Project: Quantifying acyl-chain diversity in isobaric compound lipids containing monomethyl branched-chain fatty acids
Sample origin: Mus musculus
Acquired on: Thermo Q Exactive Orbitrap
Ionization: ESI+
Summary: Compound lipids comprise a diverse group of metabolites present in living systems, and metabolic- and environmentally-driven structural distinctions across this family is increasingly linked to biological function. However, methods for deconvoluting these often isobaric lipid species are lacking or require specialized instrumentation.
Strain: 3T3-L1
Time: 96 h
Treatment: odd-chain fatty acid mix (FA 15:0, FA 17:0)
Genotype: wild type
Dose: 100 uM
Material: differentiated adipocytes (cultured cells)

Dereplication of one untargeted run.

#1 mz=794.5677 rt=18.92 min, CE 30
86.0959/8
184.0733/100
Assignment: Composition C45H81NO8P+; not identified further. Likely class: Glycerophospholipids. (p = 1.00).
Annotated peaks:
  184.0733 = C5H15NO4P+
  86.0959 = C5H12N+

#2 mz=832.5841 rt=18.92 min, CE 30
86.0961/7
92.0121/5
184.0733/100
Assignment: Fragments are those of a phosphatidylcholine. Mass fits PC 40:7, C48H82NO8P, as [M+H]+. Only the total of carbons and double bonds is known.
Annotated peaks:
  184.0733 = C5H15NO4P+
  86.0961 = C5H12N+

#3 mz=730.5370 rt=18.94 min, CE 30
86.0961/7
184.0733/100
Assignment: Lipid: PC 32:2 (C40H76NO8P, [M+H]+).
Annotated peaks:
  184.0733 = C5H15NO4P+
  86.0961 = C5H12N+

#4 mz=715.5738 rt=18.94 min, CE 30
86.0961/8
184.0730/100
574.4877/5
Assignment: Fragments are those of a sphingomyelin. Mass fits SM 35:2;O2, C40H79N2O6P, as [M+H]+.
Annotated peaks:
  184.0730 = C5H15NO4P+
  86.0961 = C5H12N+

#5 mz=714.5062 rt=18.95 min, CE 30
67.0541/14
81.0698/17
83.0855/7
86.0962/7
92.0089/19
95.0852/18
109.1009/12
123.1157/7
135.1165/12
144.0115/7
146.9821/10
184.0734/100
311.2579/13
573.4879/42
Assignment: Composition C39H73NO8P+; not identified further. Likely class: Glycerophospholipids. (p = 0.99).
Annotated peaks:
  573.4879 = C37H65O4+ (loss of C2H8NO4P)
  311.2579 = C19H35O3+
  184.0734 = C5H15NO4P+
  135.1165 = C10H15+
  123.1157 = C9H15+
  109.1009 = C8H13+
  95.0852 = C7H11+
  86.0962 = C5H12N+
  83.0855 = C6H11+
  81.0698 = C6H9+
  67.0541 = C5H7+

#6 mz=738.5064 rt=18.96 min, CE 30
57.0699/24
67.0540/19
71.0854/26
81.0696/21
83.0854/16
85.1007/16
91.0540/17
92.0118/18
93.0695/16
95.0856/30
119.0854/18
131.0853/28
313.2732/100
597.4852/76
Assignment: Composition C41H73NO8P+; not identified further. (p = 1.00).
Annotated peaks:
  597.4852 = C39H65O4+ (loss of C2H8NO4P)
  313.2732 = C19H37O3+
  131.0853 = C10H11+
  119.0854 = C9H11+
  95.0856 = C7H11+
  93.0695 = C7H9+
  91.0540 = C7H7+
  85.1007 = C6H13+
  83.0854 = C6H11+
  81.0696 = C6H9+
  71.0854 = C5H11+
  67.0540 = C5H7+
  57.0699 = C4H9+

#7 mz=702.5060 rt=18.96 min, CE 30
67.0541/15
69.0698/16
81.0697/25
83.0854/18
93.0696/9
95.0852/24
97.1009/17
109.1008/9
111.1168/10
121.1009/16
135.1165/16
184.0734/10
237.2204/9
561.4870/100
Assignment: Composition C38H73NO8P+; not identified further. (p = 1.00).
Annotated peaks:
  561.4870 = C36H65O4+ (loss of C2H8NO4P)
  237.2204 = C16H29O+
  184.0734 = C5H15NO4P+
  135.1165 = C10H15+
  121.1009 = C9H13+
  111.1168 = C8H15+
  109.1008 = C8H13+
  97.1009 = C7H13+
  95.0852 = C7H11+
  93.0696 = C7H9+
  83.0854 = C6H11+
  81.0697 = C6H9+
  69.0698 = C5H9+
  67.0541 = C5H7+

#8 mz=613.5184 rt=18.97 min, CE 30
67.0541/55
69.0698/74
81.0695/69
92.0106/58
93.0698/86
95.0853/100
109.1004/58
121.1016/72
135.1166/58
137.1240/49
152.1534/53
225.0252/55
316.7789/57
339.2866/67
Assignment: Composition C40H69O4+; not identified further. (p = 0.90).
Annotated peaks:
  135.1166 = C10H15+
  121.1016 = C9H13+
  109.1004 = C8H13+
  95.0853 = C7H11+
  93.0698 = C7H9+
  81.0695 = C6H9+
  69.0698 = C5H9+
  67.0541 = C5H7+

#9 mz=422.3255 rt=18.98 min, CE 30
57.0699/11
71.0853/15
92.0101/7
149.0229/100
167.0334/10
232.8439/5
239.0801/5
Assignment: C25H44NO4+; most likely C25H40O4 as [M+NH4]+. No structure assigned. (p = 0.93).
Annotated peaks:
  167.0334 = C8H7O4+
  149.0229 = C8H5O3+
  71.0853 = C5H11+
  57.0699 = C4H9+

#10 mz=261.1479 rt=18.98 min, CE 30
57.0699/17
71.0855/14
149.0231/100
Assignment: Composition C16H21O3+; not identified further. Likely class: Benzene and substituted derivatives. (p = 1.00).
Annotated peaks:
  149.0231 = C8H5O3+ (loss of C8H16)
  71.0855 = C5H11+ (loss of C11H10O3)
  57.0699 = C4H9+

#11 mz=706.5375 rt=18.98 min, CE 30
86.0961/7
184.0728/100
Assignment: [M+H]+ of PC 30:0, C38H76NO8P (rule-based lipid annotation).
Annotated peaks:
  184.0728 = C5H15NO4P+
  86.0961 = C5H12N+

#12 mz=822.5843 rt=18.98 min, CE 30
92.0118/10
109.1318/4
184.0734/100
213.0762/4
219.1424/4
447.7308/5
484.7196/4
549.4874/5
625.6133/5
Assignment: Unknown.

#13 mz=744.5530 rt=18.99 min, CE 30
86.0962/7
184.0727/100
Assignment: C41H79NO8P+; most likely C41H78NO8P as [M+H]+. No structure assigned. Likely class: Glycerophospholipids. (p = 1.00).
Annotated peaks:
  184.0727 = C5H15NO4P+
  86.0962 = C5H12N+

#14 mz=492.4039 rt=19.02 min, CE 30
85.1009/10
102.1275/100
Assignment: Best ion formula, uncertain: C30H54NO4+. (p = 0.81).
Annotated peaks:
  85.1009 = C6H13+

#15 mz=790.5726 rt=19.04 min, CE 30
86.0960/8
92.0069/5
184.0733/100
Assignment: Level 3: PC O-38:7 | C46H80NO7P | [M+H]+.
Annotated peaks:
  184.0733 = C5H15NO4P+
  86.0960 = C5H12N+

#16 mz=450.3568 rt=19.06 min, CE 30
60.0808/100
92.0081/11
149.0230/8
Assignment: Composition C27H48NO4+; not identified further. (p = 0.97).
Annotated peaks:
  149.0230 = C8H5O3+
  60.0808 = C3H10N+

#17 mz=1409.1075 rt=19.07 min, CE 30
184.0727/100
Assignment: No annotation.

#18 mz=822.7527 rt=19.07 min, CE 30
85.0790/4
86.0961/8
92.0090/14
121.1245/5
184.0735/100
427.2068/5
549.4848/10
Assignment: Not annotated.

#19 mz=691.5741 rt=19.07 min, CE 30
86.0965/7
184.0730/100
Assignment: Fragments are those of a sphingomyelin. Mass fits SM 33:0;O2, C38H79N2O6P, as [M+H]+.
Annotated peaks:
  184.0730 = C5H15NO4P+
  86.0965 = C5H12N+

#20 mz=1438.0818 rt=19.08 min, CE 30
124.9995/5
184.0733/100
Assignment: Not annotated.

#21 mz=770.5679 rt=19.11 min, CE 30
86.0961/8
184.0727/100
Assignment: C43H81NO8P+; most likely C43H80NO8P as [M+H]+. No structure assigned. (p = 0.98).
Annotated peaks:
  184.0727 = C5H15NO4P+
  86.0961 = C5H12N+

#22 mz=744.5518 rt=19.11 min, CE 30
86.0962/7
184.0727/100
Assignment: C41H79NO8P+; most likely C41H78NO8P as [M+H]+. No structure assigned. Likely class: Glycerophospholipids. (p = 1.00).
Annotated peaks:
  184.0727 = C5H15NO4P+
  86.0962 = C5H12N+

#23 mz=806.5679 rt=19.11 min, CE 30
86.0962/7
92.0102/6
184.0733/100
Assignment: PC 38:6, C46H80NO8P, [M+H]+; phosphatidylcholine by its class-specific fragments.
Annotated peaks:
  184.0733 = C5H15NO4P+
  86.0962 = C5H12N+

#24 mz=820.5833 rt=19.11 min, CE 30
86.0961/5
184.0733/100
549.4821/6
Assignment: Composition C47H83NO8P+; not identified further. (p = 0.99).
Annotated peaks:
  184.0733 = C5H15NO4P+
  86.0961 = C5H12N+

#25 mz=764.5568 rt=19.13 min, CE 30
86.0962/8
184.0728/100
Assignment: Level 3: PC O-36:6 | C44H78NO7P | [M+H]+.
Annotated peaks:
  184.0728 = C5H15NO4P+
  86.0962 = C5H12N+

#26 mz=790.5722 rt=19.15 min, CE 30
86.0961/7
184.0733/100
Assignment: Level 3: PC O-38:7 | C46H80NO7P | [M+H]+.
Annotated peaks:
  184.0733 = C5H15NO4P+
  86.0961 = C5H12N+

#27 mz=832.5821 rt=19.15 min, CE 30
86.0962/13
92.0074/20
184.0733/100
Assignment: [M+H]+ of PC 40:7, C48H82NO8P (rule-based lipid annotation).
Annotated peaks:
  184.0733 = C5H15NO4P+
  86.0962 = C5H12N+

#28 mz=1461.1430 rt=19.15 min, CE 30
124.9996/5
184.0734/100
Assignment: Not annotated.

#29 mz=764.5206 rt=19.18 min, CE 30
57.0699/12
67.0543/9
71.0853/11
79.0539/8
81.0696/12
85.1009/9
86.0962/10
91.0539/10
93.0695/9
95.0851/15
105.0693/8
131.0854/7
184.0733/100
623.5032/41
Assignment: Composition C43H75NO8P+; not identified further. (p = 1.00).
Annotated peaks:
  623.5032 = C41H67O4+ (loss of C2H8NO4P)
  184.0733 = C5H15NO4P+
  131.0854 = C10H11+
  105.0693 = C8H9+
  95.0851 = C7H11+
  93.0695 = C7H9+
  91.0539 = C7H7+
  86.0962 = C5H12N+
  85.1009 = C6H13+
  81.0696 = C6H9+
  79.0539 = C6H7+
  71.0853 = C5H11+
  67.0543 = C5H7+
  57.0699 = C4H9+

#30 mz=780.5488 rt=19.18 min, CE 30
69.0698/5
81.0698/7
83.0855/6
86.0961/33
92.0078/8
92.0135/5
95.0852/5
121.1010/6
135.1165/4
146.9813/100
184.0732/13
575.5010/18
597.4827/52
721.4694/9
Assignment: C42H80NNaO8P+; most likely C42H80NO8P as [M+Na]+. No structure assigned. Likely class: Glycerophospholipids. (p = 0.97).
Annotated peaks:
  146.9813 = C2H5NaO4P+
  135.1165 = C10H15+
  121.1010 = C9H13+
  95.0852 = C7H11+
  86.0961 = C5H12N+
  83.0855 = C6H11+
  81.0698 = C6H9+
  69.0698 = C5H9+

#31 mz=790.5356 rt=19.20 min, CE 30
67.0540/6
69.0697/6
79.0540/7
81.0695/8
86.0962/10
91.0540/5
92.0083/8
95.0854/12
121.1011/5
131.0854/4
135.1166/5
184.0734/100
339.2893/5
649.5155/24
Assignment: Composition C45H77NO8P+; not identified further. Likely class: Glycerophospholipids. (p = 0.98).
Annotated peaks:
  339.2893 = C21H39O3+
  184.0734 = C5H15NO4P+
  135.1166 = C10H15+
  131.0854 = C10H11+
  121.1011 = C9H13+
  95.0854 = C7H11+
  91.0540 = C7H7+
  86.0962 = C5H12N+
  81.0695 = C6H9+
  79.0540 = C6H7+
  69.0697 = C5H9+
  67.0540 = C5H7+

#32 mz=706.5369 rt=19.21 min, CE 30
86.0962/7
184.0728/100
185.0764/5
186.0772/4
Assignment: PC 30:0, C38H76NO8P, [M+H]+; phosphatidylcholine by its class-specific fragments.
Annotated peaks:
  184.0728 = C5H15NO4P+
  86.0962 = C5H12N+

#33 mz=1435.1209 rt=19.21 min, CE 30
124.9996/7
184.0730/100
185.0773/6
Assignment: Unassigned.
